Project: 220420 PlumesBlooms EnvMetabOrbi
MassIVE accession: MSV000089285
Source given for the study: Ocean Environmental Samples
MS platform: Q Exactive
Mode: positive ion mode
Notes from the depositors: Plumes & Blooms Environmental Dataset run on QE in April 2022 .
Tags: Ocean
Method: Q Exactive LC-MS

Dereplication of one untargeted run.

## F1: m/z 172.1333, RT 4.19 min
109.1014/1.00 [C8H13+]
155.1068/0.20 [C9H15O2+]
119.0857/0.09 [C9H11+]
95.0857/0.07 [C7H11+]
137.0963/0.06 [C9H13O+]
111.0806/0.06 [C7H11O+]
83.0858/0.05 [C6H11+]
112.0838/0.05
81.0701/0.05 [C6H9+]
126.0996/0.04
91.0543/0.04
93.0699/0.04
Assignment: Composition C9H18NO2+; not identified further. Confidence 1.00.

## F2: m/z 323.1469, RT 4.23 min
323.1469/1.00 [precursor]
265.1048/0.18 [C12H18NaO5+]
235.1308/0.12 [C12H20NaO3+]
177.0888/0.03 [C9H14NaO2+]
123.0418/0.02 [C5H8NaO2+]
305.1371/0.02 [C15H22NaO5+]
223.0954/0.02 [C10H16NaO4+]
191.0680/0.01 [C9H12NaO3+]
277.1409/0.01 [C14H22NaO4+]
123.0800/0.01
247.0944/0.01 [C12H16NaO4+]
80.9482/0.01
126.0318/0.01
317.3109/0.01
183.1667/0.01
87.9691/0.01
125.0588/0.01
Assignment: Ion C15H24NaO6+, likely [M+Na]+ of C15H24O6; structure open. Confidence 0.92.

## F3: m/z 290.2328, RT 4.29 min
290.2330/1.00 [precursor]
240.1962/0.33 [C14H26NO2+]
106.0865/0.21 [C4H12NO2+]
258.2064/0.11 [C14H28NO3+]
88.0759/0.09 [C4H10NO+]
174.1491/0.08 [C9H20NO2+]
272.2215/0.08 [C15H30NO3+]
255.1236/0.07
215.0921/0.05
97.0651/0.05 [C6H9O+]
86.0603/0.04 [C4H8NO+]
139.1120/0.04 [C9H15O+]
237.1129/0.04
242.1746/0.04 [C13H24NO3+]
81.0701/0.04 [C6H9+]
197.0811/0.04
226.1808/0.04 [C13H24NO2+]
225.1489/0.04
Assignment: Composition C15H32NO4+; not identified further. Confidence 0.96.

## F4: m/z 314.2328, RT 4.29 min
296.2224/1.00 [C17H30NO3+]
314.2329/0.25 [precursor]
251.1283/0.11
209.1174/0.11
167.1069/0.10 [C10H15O2+]
125.0963/0.05 [C8H13O+]
211.0968/0.05
86.0602/0.04 [C4H8NO+]
153.0548/0.04 [C8H9O3+]
100.0757/0.04
233.1180/0.04
107.0858/0.03
111.0443/0.03
Assignment: Ion formula probably C17H32NO4+. Confidence 0.84.

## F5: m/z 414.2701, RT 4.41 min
89.0599/1.00 [C4H9O2+]
133.0862/0.58 [C6H13O3+]
414.2701/0.40 [precursor]
87.0443/0.18 [C4H7O2+]
177.1125/0.13 [C8H17O4+]
397.2440/0.05 [C18H37O9+]
131.0709/0.05 [C6H11O3+]
175.0968/0.04
Assignment: Composition C18H40NO9+; not identified further. Class: Organooxygen compounds. Confidence 0.99.
Structure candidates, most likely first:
C=COCCOCCOCCOCCOCCOCCOCCOCCO as [M+NH4]+: 45%
NCCOCCOCCOCCOCCOCCOCCOCCOCCO as [M+H]+: 21%
CCCC(=O)OCCOCCOCCOCCOCCOCCOCCO as [M+NH4]+: 4%
something else: 30%

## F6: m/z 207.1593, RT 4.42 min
131.1068/1.00 [C7H15O2+]
80.9482/0.28
117.0912/0.27 [C6H13O2+]
189.0912/0.08
147.0804/0.08
99.0804/0.08 [C6H11O+]
81.0700/0.07 [C6H9+]
161.0959/0.07
165.0909/0.06
137.0963/0.06 [C9H13O+]
105.0698/0.06 [C8H9+]
179.1067/0.05
149.0962/0.05
119.0854/0.05 [C9H11+]
107.0858/0.04 [C8H11+]
133.1009/0.04
95.0496/0.04
189.1268/0.03
Assignment: Ion C10H23O4+, likely [M+H]+ of C10H22O4; structure open. Class: Organooxygen compounds. Confidence 0.95.
Structure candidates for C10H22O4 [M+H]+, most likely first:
COCC(C)OCC(C)OCC(C)O: 16%
3-[3-(3-methoxypropoxy)propoxy]propan-1-ol, COCCCOCCCOCCCO: 4%
something else: 80%

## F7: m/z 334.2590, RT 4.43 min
246.2068/1.00 [C13H28NO3+]
334.2592/0.66 [precursor]
232.1912/0.38 [C12H26NO3+]
97.0649/0.35 [C6H9O+]
118.0864/0.27 [C5H12NO2+]
111.0806/0.27 [C7H11O+]
99.0442/0.26 [C5H7O2+]
106.0865/0.25 [C4H12NO2+]
88.0759/0.22 [C4H10NO+]
101.0599/0.21 [C5H9O2+]
123.0805/0.18
316.2490/0.16 [C17H34NO4+]
113.0600/0.12 [C6H9O2+]
95.0494/0.10 [C6H7O+]
93.0699/0.09 [C7H9+]
213.1123/0.09
298.2380/0.08 [C17H32NO3+]
153.0912/0.08 [C9H13O2+]
Assignment: Composition C17H36NO5+; not identified further. Confidence 0.93.

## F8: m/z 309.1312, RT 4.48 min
309.1311/1.00 [precursor]
169.0473/0.86 [C6H10NaO4+]
163.0732/0.79 [C8H12NaO2+]
251.0880/0.12
123.0807/0.09
151.0368/0.08 [C6H8NaO3+]
221.1161/0.07 [C11H18NaO3+]
137.0589/0.04 [C8H9O2+]
203.1080/0.03
161.0965/0.03
80.9482/0.03
263.1288/0.03
121.1014/0.03
249.1120/0.03
123.1638/0.03
Assignment: Ion C14H22NaO6+, likely [M+Na]+ of C14H22O6; structure open. Confidence 0.97.

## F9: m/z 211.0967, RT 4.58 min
151.1120/1.00
169.0862/0.71 [C9H13O3+]
147.1170/0.37
123.0806/0.24
119.0857/0.21 [C9H11+]
111.0443/0.18 [C6H7O2+]
193.1225/0.17
151.0758/0.14 [C9H11O2+]
175.1120/0.14
211.0966/0.13 [precursor]
109.0650/0.13 [C7H9O+]
123.1170/0.13 [C9H15+]
107.0858/0.10 [C8H11+]
127.0755/0.09 [C7H11O2+]
165.1277/0.07
115.0755/0.06 [C6H11O2+]
133.1013/0.06 [C10H13+]
109.1015/0.05 [C8H13+]
Assignment: Composition C11H15O4+; not identified further. Confidence 0.99.

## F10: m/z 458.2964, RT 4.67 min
89.0599/1.00 [C4H9O2+]
133.0861/0.55 [C6H13O3+]
458.2966/0.40 [precursor]
87.0442/0.23 [C4H7O2+]
177.1125/0.11 [C8H17O4+]
131.0704/0.07 [C6H11O3+]
441.2694/0.04 [C20H41O10+]
175.0965/0.04
Assignment: Ion C20H44NO10+, likely [M+NH4]+ of C20H40O10; structure open. Class: Organooxygen compounds. Confidence 0.92.
Structure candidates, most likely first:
1,4,7,10,13,16,19,22,25,28-decaoxacyclotriacontane, C1COCCOCCOCCOCCOCCOCCOCCOCCOCCO1 as [M+NH4]+: 15%
NCCOCCOCCOCCOCCOCCOCCOCCOCCOCCO as [M+H]+: 11%
C=COCCOCCOCCOCCOCCOCCOCCOCCOCCO as [M+NH4]+ (in silico): 8%
something else: 66%

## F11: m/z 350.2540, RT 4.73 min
115.0755/1.00 [C6H11O2+]
97.0650/0.74 [C6H9O+]
123.0806/0.28
101.0599/0.26 [C5H9O2+]
141.0910/0.13 [C8H13O2+]
155.1068/0.11 [C9H15O2+]
95.0857/0.10 [C7H11+]
137.0964/0.09 [C9H13O+]
99.0806/0.07 [C6H11O+]
229.1435/0.06
99.0441/0.05 [C5H7O2+]
89.0599/0.03
83.0494/0.03
79.0545/0.03
125.0596/0.03
215.1282/0.03
350.2529/0.03 [precursor]
Assignment: Ion C17H36NO6+, likely [M+NH4]+ of C17H32O6; structure open. Confidence 0.95.

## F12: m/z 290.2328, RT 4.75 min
290.2328/1.00 [precursor]
106.0864/0.19
227.1645/0.19 [C13H23O3+]
109.1013/0.15 [C8H13+]
272.2220/0.13 [C15H30NO3+]
127.1119/0.13 [C8H15O+]
88.0758/0.12
209.1538/0.10 [C13H21O2+]
97.0650/0.06 [C6H9O+]
123.0804/0.05
95.0856/0.04 [C7H11+]
135.1168/0.04 [C10H15+]
169.0859/0.04
99.0441/0.03 [C5H7O2+]
109.0648/0.03 [C7H9O+]
107.0856/0.03 [C8H11+]
255.1225/0.03
195.1013/0.02
Assignment: Ion formula probably C15H32NO4+. Confidence 0.82.

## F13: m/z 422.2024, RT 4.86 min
85.0286/1.00 [C4H5O2+]
219.0867/0.29 [C9H15O6+]
115.0391/0.22 [C5H7O3+]
97.0285/0.19 [C5H5O2+]
87.0442/0.09 [C4H7O2+]
175.0602/0.07 [C7H11O5+]
133.0497/0.06 [C5H9O4+]
106.0500/0.05 [C3H8NO3+]
111.0076/0.03
Assignment: Ion formula probably C18H32NO10+. Another ion of the same compound would help confirm this. Confidence 0.76.

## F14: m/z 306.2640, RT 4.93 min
242.2118/1.00 [C14H28NO2+]
274.2381/0.60 [C15H32NO3+]
88.0758/0.11 [C4H10NO+]
106.0864/0.10 [C4H12NO2+]
95.0857/0.04
97.0651/0.04
81.0700/0.03
Assignment: Ion formula probably C16H36NO4+. Confidence 0.74.

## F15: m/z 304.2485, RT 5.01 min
304.2488/1.00 [precursor]
106.0864/0.20 [C4H12NO2+]
88.0759/0.12 [C4H10NO+]
286.2383/0.10 [C16H32NO3+]
169.0862/0.07
167.1068/0.03 [C10H15O2+]
109.0650/0.03 [C7H9O+]
123.0806/0.03
121.1014/0.03 [C9H13+]
191.1069/0.03
254.2119/0.03 [C15H28NO2+]
97.1014/0.02 [C7H13+]
269.1383/0.02
83.0858/0.02 [C6H11+]
149.0966/0.02 [C10H13O+]
111.0443/0.02 [C6H7O2+]
139.1122/0.01 [C9H15O+]
95.0857/0.01 [C7H11+]
Assignment: Composition C16H34NO4+; not identified further. Confidence 0.96.
Structure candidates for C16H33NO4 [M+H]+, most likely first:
12-[bis(2-hydroxyethyl)amino]dodecanoic acid, O=C(O)CCCCCCCCCCCN(CCO)CCO: 10%
O=C(CCCCCCCCCCCO)N(CCO)CCO (in silico): 4%
something else: 86%

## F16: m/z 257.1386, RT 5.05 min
179.1070/1.00 [C11H15O2+]
181.0862/0.64 [C10H13O3+]
121.0650/0.59 [C8H9O+]
97.0649/0.49 [C6H9O+]
83.0494/0.48 [C5H7O+]
85.0287/0.44 [C4H5O2+]
137.0963/0.44 [C9H13O+]
123.0806/0.40
95.0856/0.34 [C7H11+]
139.1119/0.31 [C9H15O+]
239.1282/0.26 [C13H19O4+]
139.0757/0.25 [C8H11O2+]
161.0960/0.24 [C11H13O+]
113.0598/0.23 [C6H9O2+]
221.1179/0.22 [C13H17O3+]
121.1015/0.20 [C9H13+]
193.1225/0.19 [C12H17O2+]
111.0805/0.18 [C7H11O+]
Assignment: Composition C13H21O5+; not identified further. Confidence 0.99.

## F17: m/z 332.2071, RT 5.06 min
169.0862/1.00 [C9H13O3+]
109.0650/0.45 [C7H9O+]
113.0599/0.26 [C6H9O2+]
123.0807/0.25
153.0916/0.16 [C9H13O2+]
111.0805/0.13 [C7H11O+]
279.1597/0.11 [C16H23O4+]
251.1645/0.11 [C15H23O3+]
297.1696/0.10 [C16H25O5+]
101.0596/0.09 [C5H9O2+]
81.0704/0.08 [C6H9+]
125.0962/0.08 [C8H13O+]
141.0913/0.08 [C8H13O2+]
97.0651/0.08 [C6H9O+]
151.0754/0.08 [C9H11O2+]
111.0443/0.08 [C6H7O2+]
297.1336/0.07
127.0756/0.07 [C7H11O2+]
Assignment: Ion C16H30NO6+, likely [M+NH4]+ of C16H26O6; structure open. Confidence 0.95.

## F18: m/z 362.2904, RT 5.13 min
298.2381/1.00 [C17H32NO3+]
330.2644/0.72 [C18H36NO4+]
88.0758/0.15 [C4H10NO+]
106.0864/0.15 [C4H12NO2+]
362.2908/0.14 [precursor]
229.1431/0.13
123.0805/0.11
312.2543/0.10 [C18H34NO3+]
97.0648/0.10 [C6H9O+]
109.0648/0.09 [C7H9O+]
111.0806/0.08 [C7H11O+]
99.0442/0.08 [C5H7O2+]
95.0855/0.08 [C7H11+]
169.0857/0.07 [C9H13O3+]
151.0753/0.06 [C9H11O2+]
137.0959/0.06 [C9H13O+]
113.0600/0.06 [C6H9O2+]
125.0597/0.05 [C7H9O2+]
Assignment: Composition C19H40NO5+; not identified further. Confidence 0.93.

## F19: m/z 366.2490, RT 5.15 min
97.0649/1.00 [C6H9O+]
99.0442/0.58 [C5H7O2+]
101.0598/0.53 [C5H9O2+]
131.0705/0.49 [C6H11O3+]
89.0599/0.37 [C4H9O2+]
123.0805/0.35
343.1134/0.34
113.0594/0.30 [C6H9O2+]
366.2466/0.26 [precursor]
85.0650/0.23 [C5H9O+]
111.0806/0.18 [C7H11O+]
125.0597/0.17 [C7H9O2+]
83.0493/0.17 [C5H7O+]
95.0850/0.14 [C7H11+]
115.0754/0.14 [C6H11O2+]
137.0958/0.12 [C9H13O+]
141.0910/0.12 [C8H13O2+]
93.0702/0.12 [C7H9+]
Assignment: Ion C17H36NO7+, likely [M+NH4]+ of C17H32O7; structure open. Confidence 0.96.

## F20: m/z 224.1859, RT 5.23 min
89.0599/1.00 [C4H9O2+ from *CCOCCO]
207.1594/0.45 [C10H23O4+]
151.0967/0.41 [C6H15O4+ from *OCCOCCOCCO]
133.0861/0.34
145.1225/0.16 [C8H17O2+ from *CCOCCOCCCC]
101.0963/0.11 [C6H13O+ from *CCOCCCC]
165.0548/0.05
93.0701/0.05 [C7H9+]
83.0859/0.05 [C6H11+]
107.0703/0.04
121.0650/0.04
Assignment: Triethylene glycol monobutyl ether, CCCCOCCOCCOCCO; C10H22O4, [M+NH4]+. No standard was run. Class: Organooxygen compounds. Confidence 0.96.
Structure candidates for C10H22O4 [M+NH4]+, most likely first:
Triethylene glycol monobutyl ether, CCCCOCCOCCOCCO: 96%
something else: 4%

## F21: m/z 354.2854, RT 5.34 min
117.0912/1.00 [C6H13O2+]
309.2275/0.81 [C15H33O6+]
175.1331/0.33 [C9H19O3+]
233.1751/0.09
193.1431/0.08 [C9H21O4+]
80.9482/0.08
187.0967/0.06 [C9H15O4+]
251.1851/0.06 [C12H27O5+]
115.0759/0.05 [C6H11O2+]
319.1543/0.05
99.0806/0.05 [C6H11O+]
303.2182/0.04
101.0963/0.04
309.1331/0.04
83.0494/0.04
95.0404/0.04
207.1731/0.03
97.0656/0.03
Assignment: Ion C17H40NO6+, likely [M+NH4]+ of C17H36O6; structure open. Class: Organooxygen compounds. Confidence 0.96.
Structure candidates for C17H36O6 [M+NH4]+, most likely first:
CCOCC(C)OCC(C)OCC(C)OCC(C)OCC(C)O: 43%
CCOC(C)COC(C)COC(C)COC(C)COC(C)CO: 11%
CCOCCCOCCCOCCCOCCCOCCCO (in silico): 3%
something else: 43%

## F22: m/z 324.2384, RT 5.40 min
115.0755/1.00 [C6H11O2+]
97.0650/0.22 [C6H9O+]
117.0911/0.17 [C6H13O2+]
175.1329/0.05 [C9H19O3+]
173.1173/0.05 [C9H17O3+]
289.2010/0.04
Assignment: Ion C15H34NO6+, likely [M+NH4]+ of C15H30O6; structure open. Confidence 0.99.

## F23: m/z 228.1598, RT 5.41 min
147.1171/1.00 [C11H15+]
165.1278/0.50 [C11H17O+]
210.1491/0.40 [C12H20NO2+]
211.1333/0.30 [C12H19O3+]
175.1123/0.29 [C12H15O+]
228.1599/0.29 [precursor]
81.0701/0.24 [C6H9+]
193.1226/0.22 [C12H17O2+]
157.1017/0.19 [C12H13+]
105.0703/0.17 [C8H9+]
119.0857/0.16 [C9H11+]
128.0708/0.16 [C6H10NO2+]
123.1169/0.16 [C9H15+]
121.1014/0.15 [C9H13+]
182.1545/0.14 [C11H20NO+]
91.0542/0.12 [C7H7+]
124.0840/0.11
111.0441/0.10 [C6H7O2+]
Assignment: Composition C12H22NO3+; not identified further. Confidence 1.00.

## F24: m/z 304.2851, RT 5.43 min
304.2847/1.00 [precursor]
106.0864/0.24 [C4H12NO2+]
88.0759/0.11 [C4H10NO+]
286.2744/0.08 [C17H36NO2+]
83.0858/0.03 [C6H11+]
97.1014/0.02 [C7H13+]
123.0806/0.02
111.1169/0.02 [C8H15+]
109.0649/0.02 [C7H9O+]
169.0861/0.01
125.0962/0.01 [C8H13O+]
107.0856/0.01 [C8H11+]
97.0648/0.01 [C6H9O+]
121.1012/0.01 [C9H13+]
111.0803/0.01 [C7H11O+]
209.1173/0.01
269.1380/0.01
123.1166/0.01
Assignment: Ion C17H38NO3+, likely [M+H]+ of C17H37NO3; structure open. Class: Organonitrogen compounds. Confidence 0.87.
Structure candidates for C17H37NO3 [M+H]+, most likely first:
CCCCCCCCCCCC(O)CN(CCO)CCO (in silico): 14%
CCCCCCCCCC(O)CCCN(CCO)CCO (in silico): 3%
something else: 83%

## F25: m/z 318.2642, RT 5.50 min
318.2644/1.00 [precursor]
106.0864/0.24 [C4H12NO2+]
88.0759/0.11 [C4H10NO+]
300.2536/0.07 [C17H34NO3+]
97.0649/0.02 [C6H9O+]
97.1013/0.02 [C7H13+]
83.0857/0.02 [C6H11+]
95.0856/0.02 [C7H11+]
121.1013/0.01 [C9H13+]
113.0598/0.01
265.1436/0.01
81.0702/0.01 [C6H9+]
283.1552/0.01
139.1119/0.01 [C9H15O+]
135.1169/0.01 [C10H15+]
107.0855/0.01 [C8H11+]
93.0700/0.01 [C7H9+]
125.0964/0.01
Assignment: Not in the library, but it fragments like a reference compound (O=C(CCCCCCCCCO)N(CCO)CCO) offset by +42.0470 = +C3H6. So [M+H]+ of C17H35NO4. The link is tentative.

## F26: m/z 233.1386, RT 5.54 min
151.0757/1.00 [C9H11O2+]
123.0806/0.41
183.1019/0.17 [C10H15O3+]
105.0701/0.12 [C8H9+]
133.0651/0.05 [C9H9O+]
95.0858/0.05 [C7H11+]
215.1281/0.04
Assignment: Ion C11H21O5+, likely [M+H]+ of C11H20O5; structure open. Confidence 0.98.

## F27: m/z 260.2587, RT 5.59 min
260.2588/1.00 [precursor]
242.2481/0.36 [C15H32NO+]
141.0912/0.11
83.0858/0.06 [C6H11+]
97.1013/0.05 [C7H13+]
123.0804/0.04
137.0964/0.03
225.1484/0.02
109.1011/0.02 [C8H13+]
225.1128/0.02
165.0909/0.02
109.0649/0.02
97.0649/0.02 [C6H9O+]
111.1170/0.02 [C8H15+]
95.0852/0.02 [C7H11+]
243.1233/0.02
183.1021/0.02
211.0966/0.02
Assignment: Ion C15H34NO2+, likely [M+H]+ of C15H33NO2; structure open. Confidence 0.92.

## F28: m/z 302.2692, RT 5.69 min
302.2694/1.00 [precursor]
284.2588/0.70 [C17H34NO2+]
106.0865/0.17 [C4H12NO2+]
88.0759/0.08 [C4H10NO+]
86.0602/0.07 [C4H8NO+]
266.2484/0.06 [C17H32NO+]
123.0806/0.05
109.1013/0.05 [C8H13+]
267.1591/0.03
100.0757/0.03 [C5H10NO+]
95.0857/0.03 [C7H11+]
209.1173/0.03
169.0862/0.03
139.0755/0.03
137.0963/0.02
113.0598/0.02
Assignment: Composition C17H36NO3+; not identified further. Confidence 1.00.

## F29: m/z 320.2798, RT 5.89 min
113.0598/1.00 [C6H9O2+]
256.2271/0.74 [C15H30NO2+]
123.0805/0.69
97.0649/0.61 [C6H9O+]
99.0806/0.53 [C6H11O+]
127.0754/0.51 [C7H11O2+]
320.2803/0.42 [precursor]
101.0598/0.28 [C5H9O2+]
111.0805/0.25 [C7H11O+]
99.0442/0.19 [C5H7O2+]
122.0809/0.19 [C4H12NO3+]
95.0856/0.17 [C7H11+]
288.2539/0.16 [C16H34NO3+]
125.0965/0.13 [C8H13O+]
139.0756/0.13 [C8H11O2+]
302.2696/0.11 [C17H36NO3+]
185.1173/0.10
88.0759/0.10 [C4H10NO+]
Assignment: Ion formula probably C17H38NO4+. Confidence 0.84.
